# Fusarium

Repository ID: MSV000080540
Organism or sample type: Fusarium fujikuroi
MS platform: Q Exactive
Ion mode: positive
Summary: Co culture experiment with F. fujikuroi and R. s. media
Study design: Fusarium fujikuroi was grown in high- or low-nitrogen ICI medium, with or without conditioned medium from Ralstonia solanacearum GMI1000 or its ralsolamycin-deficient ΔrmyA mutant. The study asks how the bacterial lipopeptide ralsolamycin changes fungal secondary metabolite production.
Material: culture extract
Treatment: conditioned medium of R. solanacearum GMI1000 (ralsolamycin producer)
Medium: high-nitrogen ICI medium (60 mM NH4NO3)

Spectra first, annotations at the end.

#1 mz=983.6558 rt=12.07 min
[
76.0403	7% = C2H6NO2+
134.0969	9% = C9H12N+
158.0814	5% = C7H12NO3+
215.1795	6% = C16H23+
262.1440	4% = C15H20NO3+
304.1913	3%
321.2580	9% = C24H33+
339.2685	25% = C24H35O+
340.2723	6%
355.2625	3%
413.2655	18% = C21H37N2O6+
414.3038	100% = C29H38N2+•
415.3106	26% = C29H39N2+
]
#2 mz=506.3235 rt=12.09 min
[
72.0818	100% = C4H10N+
73.0850	4%
81.0708	3%
90.0922	5% = C4H12NO+
95.0862	3%
100.1128	15% = C6H14N+
143.0707	7%
170.0576	4%
200.1649	7% = C11H22NO2+
228.1595	4% = C12H22NO3+
337.2741	20% = C21H37O3+
338.2778	6%
367.3208	4%
]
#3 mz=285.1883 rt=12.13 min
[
69.0709	6% = C5H9+
81.0707	5% = C6H9+
83.0864	7% = C6H11+
95.0864	14% = C7H11+
97.1021	5% = C7H13+
99.0813	10% = C6H11O+
107.0862	6% = C8H11+
109.1017	37% = C8H13+
119.0859	26% = C9H11+
121.1015	5% = C9H13+
123.0446	5% = C7H7O2+
123.1173	37% = C9H15+
127.1123	30% = C8H15O+
129.0553	6%
133.1016	29% = C10H13+
135.1173	100% = C10H15+
136.1206	11%
143.0705	6%
147.1171	9% = C11H15+
149.1329	7% = C11H17+
161.1326	36% = C12H17+
162.1359	6%
193.1956	5% = C14H25+ loss of C2H4O2S
203.1798	88% = C15H23+ loss of CH6O2S
204.1831	17%
221.1901	13% = C15H25O+ loss of CH4OS
266.2836	4%
268.3000	24%
]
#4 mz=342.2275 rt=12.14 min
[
81.0707	25% = C6H9+
83.0864	15% = C6H11+
85.0655	9% = C5H9O+
88.0764	30%
89.0606	11%
95.0863	27% = C7H11+
101.0604	11% = C5H9O2+
105.0708	9% = C8H9+
107.0861	14% = C8H11+
109.1017	53% = C8H13+
121.1016	32% = C9H13+
123.0446	21% = C7H7O2+
123.1173	100% = C9H15+
124.1205	11%
127.0759	34% = C7H11O2+
135.1172	16% = C10H15+
137.1328	13% = C10H17+
141.0913	9% = C8H13O2+
153.0913	9% = C9H13O2+
163.1116	18% = C11H15O+
167.1067	13% = C10H15O2+
177.1279	9% = C12H17O+
177.1641	36% = C13H21+
181.1224	39% = C11H17O2+
195.1384	16% = C12H19O2+
201.1640	20% = C15H21+
219.1746	30% = C15H23O+
237.1848	50% = C15H25O2+
]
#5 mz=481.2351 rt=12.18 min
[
59.0503	8% = C3H7O+
69.0711	3%
71.0866	7% = C5H11+
73.0658	4% = C4H9O+
85.0657	3%
87.0813	24% = C5H11O+
88.0402	3%
95.0866	4%
101.0606	3%
105.0340	4%
105.0706	6% = C8H9+
105.0917	3%
115.0759	11% = C6H11O2+
117.0552	5% = C5H9O3+
135.0810	50% = C9H11O+
136.0843	3%
143.0707	17%
173.0964	24% = C12H13O+
227.0835	100% = C12H16ClO2+
228.0869	14%
229.0804	25%
249.0909	6% = C17H13O2+
339.2918	15%
340.2956	5%
357.2789	22% = C24H37O2+
358.2821	10%
359.1409	10%
361.1404	3%
]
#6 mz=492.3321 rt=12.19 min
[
76.0403	25% = C2H6NO2+
107.0861	6% = C8H11+
135.1171	10% = C10H15+
143.0708	9%
147.1171	6% = C11H15+
149.1329	7% = C11H17+
158.0812	14% = C7H12NO3+
161.1328	9% = C12H17+
175.1481	5% = C13H19+
201.1644	7% = C15H21+
203.1434	5% = C14H19O+
211.1483	8% = C16H19+
215.1797	17% = C16H23+
225.1640	5% = C17H21+
229.1589	11% = C16H21O+
229.1944	6%
243.1742	5% = C17H23O+
243.2112	6% = C18H27+
252.1592	5% = C14H22NO3+
278.1748	5%
304.1897	6%
321.2580	31%
322.2609	8%
339.2685	56% = C24H35O+
340.2723	15%
353.2476	5%
414.3003	100% = C26H40NO3+ loss of C2H6O3
415.3034	32%
]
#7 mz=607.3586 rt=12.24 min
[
60.0568	15%
76.0403	23% = C2H6NO2+
135.0809	14% = C9H11O+
135.1173	7% = C10H15+
143.0710	6%
146.1178	12% = C7H16NO2+
147.1167	8% = C11H15+
149.1327	7% = C11H17+
158.0815	18% = C7H12NO3+
161.1326	9% = C12H17+
173.0964	15% = C12H13O+
175.1485	8% = C13H19+
201.1641	16% = C15H21+
211.1483	7% = C16H19+
215.1796	13% = C16H23+
227.1432	8% = C16H19O+
229.1590	8% = C16H21O+
319.2421	13% = C24H31+
321.2585	23% = C24H33+
337.2526	24% = C24H33O+
338.2571	7%
339.2683	46% = C24H35O+
340.2718	10%
355.2634	26% = C24H35O2+
412.2828	7%
414.3004	100% = C26H40NO3+
415.3039	27%
468.3476	10% = C30H46NO3+
]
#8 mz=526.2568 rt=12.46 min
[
73.0658	9% = C4H9O+
90.0558	5%
101.0605	6% = C5H9O2+
105.0705	5% = C8H9+
115.0758	51% = C6H11O2+
117.0551	65% = C5H9O3+
118.0583	6%
121.0058	6% = C4H6ClO2+
123.0025	6%
135.0213	35% = C5H8ClO2+
135.0810	36% = C9H11O+
137.0180	8%
161.0965	6% = C11H13O+
163.0158	29% = C6H8ClO3+
165.0128	27%
173.0963	33% = C12H13O+
187.0605	8% = C8H11O5+
209.1168	6%
227.0835	100% = C12H16ClO2+
228.0869	16%
229.0805	34%
251.1283	5% = C14H19O4+
297.0889	7% = C15H18ClO4+
298.0934	6% = C13H16NO7+
299.0863	13%
355.2630	5% = C24H35O2+
413.3053	60%
414.3083	20%
]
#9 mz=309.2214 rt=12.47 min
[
73.0657	17% = C4H9O+
81.0708	26% = C6H9+
95.0864	83% = C7H11+
105.0706	29% = C8H9+
107.0498	100% = C7H7O+
107.0862	39% = C8H11+
109.1018	85% = C8H13+
121.0653	21% = C8H9O+
121.1016	63% = C9H13+
123.1173	48% = C9H15+
135.1173	37% = C10H15+
147.0807	18% = C10H11O+
147.1171	22% = C11H15+
149.0964	17% = C10H13O+
149.1327	36% = C11H17+
159.0805	24% = C11H11O+
163.1117	31% = C11H15O+
173.0963	56% = C12H13O+
175.1122	21% = C12H15O+
175.1485	17% = C13H19+
187.1121	41% = C13H15O+
191.1070	34%
213.1277	44% = C15H17O+ loss of C7H12
215.1437	19% = C15H19O+ loss of C7H10
219.1020	96%
220.1048	18%
237.1121	21%
309.2215	63% = C22H29O+ (precursor)
]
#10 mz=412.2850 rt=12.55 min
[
76.0403	80% = C2H6NO2+
81.0708	18% = C6H9+
95.0863	21% = C7H11+
105.0705	53% = C8H9+
107.0862	25% = C8H11+
135.1172	18% = C10H15+
143.0708	21%
147.1169	22% = C11H15+
158.0813	48% = C7H12NO3+
159.1169	25% = C12H15+
161.1328	21% = C12H17+
199.1483	27% = C15H19+
201.1644	20% = C15H21+
209.1329	39% = C16H17+
211.1487	20% = C16H19+
213.1639	31% = C16H21+
215.1798	24% = C16H23+
225.1644	18% = C17H21+
227.1434	40% = C16H19O+
227.1787	25%
229.1588	18% = C16H21O+
319.2423	72% = C24H31+ loss of C2H7NO3
320.2463	19%
321.2581	27% = C24H33+ loss of C2H5NO3
337.2527	100% = C24H33O+ loss of C2H5NO2
338.2566	30%
339.2681	46% = C24H35O+ loss of C2H3NO2
412.2846	63% = C26H38NO3+ (precursor)
]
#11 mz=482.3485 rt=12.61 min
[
81.0707	3%
95.0863	4%
105.0705	7% = C8H9+
143.0706	4%
175.1234	7%
239.1067	5% = C16H15O2+
245.1536	5% = C16H21O2+
319.2425	4%
337.2526	6% = C24H33O+
339.2915	5% = C21H39O3+
340.2941	5%
355.2632	100% = C24H35O2+
356.2665	27%
357.2771	11%
358.2822	7%
373.2739	5% = C24H37O3+
]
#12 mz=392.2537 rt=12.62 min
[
57.0711	19% = C4H9+
71.0866	15% = C5H11+
73.0658	4%
101.0605	3%
115.0758	7% = C6H11O2+
117.0551	13% = C5H9O3+
143.0707	31%
144.0741	4%
149.0236	55% = C8H5O3+
150.0269	5%
167.0341	4% = C8H7O4+
207.1135	6% = C11H15N2O2+
224.1394	3%
308.1971	42% = C16H26N3O3+ loss of C5H8O
309.2004	8%
374.2440	15% = C21H32N3O3+ loss of H2O
375.2472	4%
376.2596	100%
377.2627	19%
392.2542	3% = C21H34N3O4+ (precursor)
]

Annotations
1 (983.6558): The ion is C56H91N2O12+. Likely class: Steroids and steroid derivatives. Confidence 0.93.
2 (506.3235): C25H49NO7P+; most likely C25H48NO7P as [M+H]+. No structure assigned. Likely class: Glycerophospholipids. Confidence 0.91.
Ranked candidates for C25H48NO7P [M+H]+: CCCCCC=CCC=CCCCCCCCC(=O)OC(CO)COP(=O)(O)OCCN(C)C, p=14%; CCCCCC=CCC=CCCCCCCCC(=O)OCC(O)COP(=O)(O)OCCN(C)C (in silico), p=10%; not listed, p=76%
3 (285.1883): Formula only (level 4): ion C16H29O2S+; adduct uncertain.
4 (342.2275): The ion is C18H32NO5+.
5 (481.2351): C26H38ClO6+; most likely C26H37ClO6 as [M+H]+. No structure assigned. Likely class: Benzene and substituted derivatives.
6 (492.3321): C28H46NO6+; most likely C28H45NO6 as [M+H]+. No structure assigned. Likely class: Steroids and steroid derivatives.
7 (607.3586): Ion formula probably C32H51N2O9+. Another ion of the same compound would help confirm this. Confidence 0.72.
8 (526.2568): C27H41ClNO7+; most likely C27H37ClO7 as [M+NH4]+. No structure assigned. Likely class: Benzene and substituted derivatives.
9 (309.2214): The ion is C22H29O+. Confidence 0.93.
10 (412.2850): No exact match. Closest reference: glycodeoxycholic acid, CC(CCC(=O)NCC(=O)O)C1CCC2C3CCC4CC(O)CCC4(C)C3CC(O)C12C ([M+H-2H2O]+ 414.3003), shifted by -2.0157 (-H2). Ion formula C26H38NO3+. Treat the relationship as a lead only.
11 (482.3485): C27H48NO6+; most likely C27H44O6 as [M+NH4]+. No structure assigned. Likely class: Steroids and steroid derivatives. Confidence 0.93.
Ranked candidates for C27H44O6 [M+NH4]+: CCC(=O)OC1CCC2(C)C(C1)CC(O)C1C2CC(O)C2(C)C(C(C)CCC(=O)O)CCC12 (in silico), p=15%; CC(CCC(=O)O)C1CCC2C3C(O)CC4CC(OCC5CO5)CCC4(C)C3CC(O)C12C, p=4%; not listed, p=81%
12 (392.2537): C21H34N3O4+ fits the precursor and fragments; [M+H]+ of C21H33N3O4. Structure not assigned.
